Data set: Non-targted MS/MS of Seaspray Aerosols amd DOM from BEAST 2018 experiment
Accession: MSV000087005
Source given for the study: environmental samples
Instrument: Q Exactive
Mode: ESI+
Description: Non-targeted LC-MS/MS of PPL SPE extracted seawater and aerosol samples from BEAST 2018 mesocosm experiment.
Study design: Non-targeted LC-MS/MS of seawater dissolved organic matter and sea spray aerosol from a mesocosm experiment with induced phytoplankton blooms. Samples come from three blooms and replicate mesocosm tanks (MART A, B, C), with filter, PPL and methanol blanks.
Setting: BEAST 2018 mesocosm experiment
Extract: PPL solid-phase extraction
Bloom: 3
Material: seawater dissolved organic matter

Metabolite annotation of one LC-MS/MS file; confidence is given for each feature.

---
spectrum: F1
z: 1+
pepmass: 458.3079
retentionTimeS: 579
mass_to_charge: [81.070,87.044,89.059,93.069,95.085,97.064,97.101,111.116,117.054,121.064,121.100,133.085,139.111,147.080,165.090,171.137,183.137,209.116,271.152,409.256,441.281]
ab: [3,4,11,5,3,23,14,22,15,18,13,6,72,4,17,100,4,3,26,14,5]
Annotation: Likely formula C24H40O7 ([M+NH4]+, ion C24H44NO7+). Estimated probability 0.99.
Fragment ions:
93.069 C7H9+
97.064 C6H9O+
97.101 C7H13+
111.116 C8H15+
117.054 C5H9O3+
121.064 C8H9O+
121.100 C9H13+
139.111 C9H15O+
165.090 C10H13O2+
171.137 C10H19O2+
183.137 C11H19O2+
271.152 C14H23O5+ loss of C10H21NO2
409.256 C23H37O6+ loss of CH7NO
441.281 C24H41O7+ loss of NH3

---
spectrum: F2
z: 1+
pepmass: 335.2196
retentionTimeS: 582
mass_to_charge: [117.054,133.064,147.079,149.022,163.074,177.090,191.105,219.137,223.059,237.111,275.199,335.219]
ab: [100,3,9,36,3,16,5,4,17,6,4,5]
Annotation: Composition C20H31O4+; not identified further. Estimated probability 1.00.
Fragment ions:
117.054 C5H9O3+
147.079 C10H11O+ loss of C10H20O3
149.022 C8H5O3+ loss of C12H26O
177.090 C11H13O2+ loss of C9H18O2
191.105 C12H15O2+ loss of C8H16O2
237.111 C13H17O4+ loss of C7H14
275.199 C18H27O2+ loss of C2H4O2
335.219 C20H31O4+ precursor

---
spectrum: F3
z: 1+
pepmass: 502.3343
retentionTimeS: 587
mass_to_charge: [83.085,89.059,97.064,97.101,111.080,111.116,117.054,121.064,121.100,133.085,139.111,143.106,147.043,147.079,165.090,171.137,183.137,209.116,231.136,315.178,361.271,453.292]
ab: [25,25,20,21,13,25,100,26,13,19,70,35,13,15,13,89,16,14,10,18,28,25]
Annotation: Likely formula C26H44O8 ([M+NH4]+, ion C26H48NO8+). Estimated probability 0.99.
Fragment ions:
83.085 C6H11+
89.059 C4H9O2+
97.064 C6H9O+
97.101 C7H13+
111.080 C7H11O+
111.116 C8H15+
117.054 C5H9O3+
121.064 C8H9O+
121.100 C9H13+
133.085 C6H13O3+
139.111 C9H15O+
143.106 C8H15O2+
147.043 C9H7O2+
147.079 C10H11O+
165.090 C10H13O2+
171.137 C10H19O2+
183.137 C11H19O2+
209.116 C12H17O3+
231.136 C15H19O2+
315.178 C16H27O6+ loss of C10H21NO2
361.271 C23H37O3+ loss of C3H11NO5

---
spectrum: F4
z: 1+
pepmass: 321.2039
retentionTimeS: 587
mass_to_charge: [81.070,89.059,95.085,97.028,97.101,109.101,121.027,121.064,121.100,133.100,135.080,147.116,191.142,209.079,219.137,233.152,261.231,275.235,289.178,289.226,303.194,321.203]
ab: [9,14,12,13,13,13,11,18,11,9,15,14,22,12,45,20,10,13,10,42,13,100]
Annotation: Composition C19H29O4+; not identified further. Estimated probability 0.99.
Fragment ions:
81.070 C6H9+
95.085 C7H11+
97.028 C5H5O2+
97.101 C7H13+
109.101 C8H13+
121.027 C7H5O2+
121.064 C8H9O+
121.100 C9H13+
133.100 C10H13+ loss of C9H16O4
135.080 C9H11O+ loss of C10H18O3
147.116 C11H15+ loss of C8H14O4
191.142 C13H19O+ loss of C6H10O3
209.079 C11H13O4+ loss of C8H16
219.137 C14H19O2+ loss of C5H10O2
233.152 C15H21O2+ loss of C4H8O2
289.178 C18H25O3+ loss of CH4O
303.194 C19H27O3+ loss of H2O
321.203 C19H29O4+ precursor

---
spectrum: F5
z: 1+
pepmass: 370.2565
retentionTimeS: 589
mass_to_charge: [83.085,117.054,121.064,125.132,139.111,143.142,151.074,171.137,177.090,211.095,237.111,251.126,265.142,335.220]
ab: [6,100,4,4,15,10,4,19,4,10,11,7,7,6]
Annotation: Likely formula C20H32O5 ([M+NH4]+, ion C20H36NO5+). Estimated probability 0.98.
Fragment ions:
83.085 C6H11+
117.054 C5H9O3+
121.064 C8H9O+
125.132 C9H17+
139.111 C9H15O+
143.142 C9H19O+
171.137 C10H19O2+ loss of C10H17NO3
211.095 C11H15O4+ loss of C9H21NO
335.220 C20H31O4+ loss of H2O + NH3
